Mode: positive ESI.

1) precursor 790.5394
big peaks [over 20%]: 184.074 257.176 499.330
mid-size peaks [5 to 20%]: 185.077 189.112 [C9H17O4+] 243.160 343.250 413.257 427.272 500.334 513.347 669.425 755.501 [C45H72O7P+ (H2O + NH3 lost)] 756.508
small peaks [up to 5%]: 157.085 171.102 175.098 239.165 258.180 329.234 395.246 414.260 428.273 514.350 585.409 670.428 757.508 788.622
Result: The ion is best explained as C45H77NO8P+. RT 7.8 min.

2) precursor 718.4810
big peaks [over 20%]: 184.073 189.113 [C9H17O4+] 203.129 257.176 271.192 413.257 427.273
mid-size peaks [5 to 20%]: 125.096 [C8H13O+] 153.092 [C9H13O2+] 157.087 [C8H13O3+] 171.100 [C9H15O3+] 185.076 190.116 221.154 [C14H21O2+] 239.166 243.161 258.178 272.194 395.247 414.259 428.276 499.328 [C31H48O3P+] 500.334 513.347 [C32H50O3P+] 514.344 [C31H49NO3P+] 527.360 [C33H52O3P+] 669.427 [C40H62O6P+ (CH7NO lost)] 683.445 [C41H64O6P+ (H2O + NH3 lost)]
Result: Formula only (level 4): ion C41H69NO7P+; adduct uncertain. RT 7.8 min.

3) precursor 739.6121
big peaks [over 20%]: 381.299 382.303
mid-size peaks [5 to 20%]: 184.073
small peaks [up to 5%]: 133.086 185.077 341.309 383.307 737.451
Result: Ion formula C42H84NaO8+; adduct and structure open. Confidence 0.96. RT 8.4 min.

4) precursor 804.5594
big peaks [over 20%]: 184.074
mid-size peaks [5 to 20%]: 146.982 [C4H4O4P+] 621.491 622.496 745.484 [C43H70O8P+ (C3H9N lost)] 804.562
small peaks [up to 5%]: 124.999 133.085 147.100 177.113 185.076 313.274 489.242 599.508 600.511 619.473 623.500 743.466 746.491 747.491
Result: [M+H]+ of PC 38:7, C46H78NO8P. Confidence 0.94. RT 8.7 min.

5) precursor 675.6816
big peaks [over 20%]: 321.317 [C22H41O+] 338.344 [C22H44NO+] 339.347
mid-size peaks [5 to 20%]: 114.091 [C6H12NO+] 135.116 [C10H15+] 149.133 [C11H17+] 184.074 303.306 [C22H39+] 322.321
small peaks [up to 5%]: 95.085 97.100 109.101 [C8H13+] 111.117 [C8H15+] 121.101 [C9H13+] 125.096 128.107 [C7H14NO+] 139.112 142.123 [C8H16NO+] 156.139 163.149 [C12H19+] 177.164 198.185 [C12H24NO+] 212.202 [C13H26NO+] 226.217 240.234 254.250 282.279 304.309
Result: Ion formula C44H87N2O2+; adduct and structure open. Likely class: Fatty Acyls. Confidence 0.99. RT 9.1 min.

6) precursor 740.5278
big peaks [over 20%]: 184.074 313.277 599.510 [C36H72O4P+] 600.509 [C35H71NO4P+]
mid-size peaks [5 to 20%]: 133.084 147.102 [C7H15O3+] 191.127 [C9H19O4+] 203.179 [C15H23+] 314.282 601.512
small peaks [up to 5%]: 89.060 95.084 103.075 140.067 177.110 185.075 199.097 205.145 213.108 239.235 283.264 330.280 [C22H36NO+] 361.280 367.291 445.282 519.318 599.412 603.532
Result: Ion formula C41H75NO8P+; adduct and structure open. Likely class: Glycerophospholipids. Confidence 1.00. RT 9.2 min.

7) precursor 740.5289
big peaks [over 20%]: 184.073 313.275 599.507 600.513
mid-size peaks [5 to 20%]: 133.085 203.179 [C15H23+] 314.280 330.278 [C22H36NO+] 601.519
small peaks [up to 5%]: 89.057 91.054 103.078 105.066 119.085 [C9H11+] 124.996 147.103 149.138 177.113 185.078 186.077 191.128 239.242 269.228 282.279 [C18H36NO+] 311.258 311.290 361.272 367.280
Result: Ion formula C41H75NO8P+; adduct and structure open. Likely class: Glycerophospholipids. Confidence 1.00. RT 9.3 min.

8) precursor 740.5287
big peaks [over 20%]: 184.073 313.275 599.506 [C39H67O4+] 600.512
mid-size peaks [5 to 20%]: 133.100 [C10H13+] 185.078 203.179 [C15H23+] 239.238 [C16H31O+] 314.277 330.279 [C22H36NO+] 601.520 [C39H69O4+]
small peaks [up to 5%]: 89.060 95.084 [C7H11+] 101.060 119.081 145.099 147.103 161.135 177.111 191.126 204.185 205.152 240.243 269.224 282.277 331.285 361.274 [C23H37O3+] 367.286
Result: Ion formula C41H75NO8P+; adduct and structure open. Likely class: Glycerophospholipids. Confidence 1.00. RT 9.4 min.

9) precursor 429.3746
big peaks [over 20%]: 165.091 [C10H13O2+] 177.091 [C11H13O2+] 191.106 [C12H15O2+] 205.124 [C13H17O2+]
mid-size peaks [5 to 20%]: 135.081 [C9H11O+] 137.096 [C9H13O+] 149.095 [C10H13O+] 151.075 [C9H11O2+] 163.111 [C11H15O+] 166.094 175.112 [C12H15O+] 187.112 [C13H15O+] 201.129 219.142 429.378
small peaks [up to 5%]: 109.101 [C8H13+] 139.074 159.117 [C12H15+] 167.072 173.133 [C13H17+] 177.126 [C12H17O+] 179.106 [C11H15O2+] 189.129 203.103 204.112 215.144 233.153 247.171
Result: Ion formula C29H49O2+; adduct and structure open. Likely class: Prenol lipids. Confidence 0.99. RT 9.8 min.
Possible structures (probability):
  Cc1c(C)c2c(c(C)c1O)C=CC(C)(CCCC(C)CCCC(C)CCCC(C)C)O2 as [M+H]+ 12%
  Tocopherylquinone, CC1=C(C)C(=O)C(CCC(C)(O)CCCC(C)CCCC(C)CCCC(C)C)=C(C)C1=O as [M+H-H2O]+ 9%
  Cc1c(C)c2c(c(C)c1O)CCC(C)(CCCC(C)CCCC(C)CCCC(C)(C)O)O2 as [M+H-H2O]+ 4%
  13-hydroxy-alpha-tocopherol, Cc1c(C)c2c(c(C)c1O)CCC(C)(CCCC(C)CCCC(C)CCCC(C)CO)O2 as [M+H-H2O]+ 3%
  none of these 72%

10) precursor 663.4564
big peaks [over 20%]: 439.207 495.268 [C30H40O4P+] 496.270 551.334 607.393 [C38H56O4P+ (C4H8 lost)]
mid-size peaks [5 to 20%]: 383.140 [C22H24O4P+] 440.206 552.332 608.401 663.458 [C42H64O4P+ precursor]
small peaks [up to 5%]: 307.116 363.172 384.137 439.135 497.268 535.310 536.295 553.340 608.324 609.410
Result: Putatively Tris(2,4-di-tert-butylphenyl)phosphate (C42H63O4P, [M+H]+): CC(C)(C)c1ccc(OP(=O)(Oc2ccc(C(C)(C)C)cc2C(C)(C)C)Oc2ccc(C(C)(C)C)cc2C(C)(C)C)c(C(C)(C)C)c1. Class: Organic acids and derivatives / Organic phosphoric acids and derivatives. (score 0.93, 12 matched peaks). RT 10.7 min.

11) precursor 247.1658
big peaks [over 20%]: 124.085 [C6H10N3+] 148.084 [C8H10N3+ (C4H9N3 lost)]
mid-size peaks [5 to 20%]: 107.059 [C6H7N2+] 124.060 125.086 149.082 [C7H9N4+ (C5H10N2 lost)] 165.112 [C8H13N4+ (C4H6N2 lost)]
small peaks [up to 5%]: 148.061 [C6H6N5+ (C6H13N lost)] 165.079 206.136
Result: Ion formula probably C12H19N6+. Confidence 0.74. RT 12.1 min.

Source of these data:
Species: Homo sapiens
Mass spectrometer: maXis
Material: plasma
Dataset: S aureus infection biomarkers
Keywords: GNPS, Metabolomics, plasma, human
MassIVE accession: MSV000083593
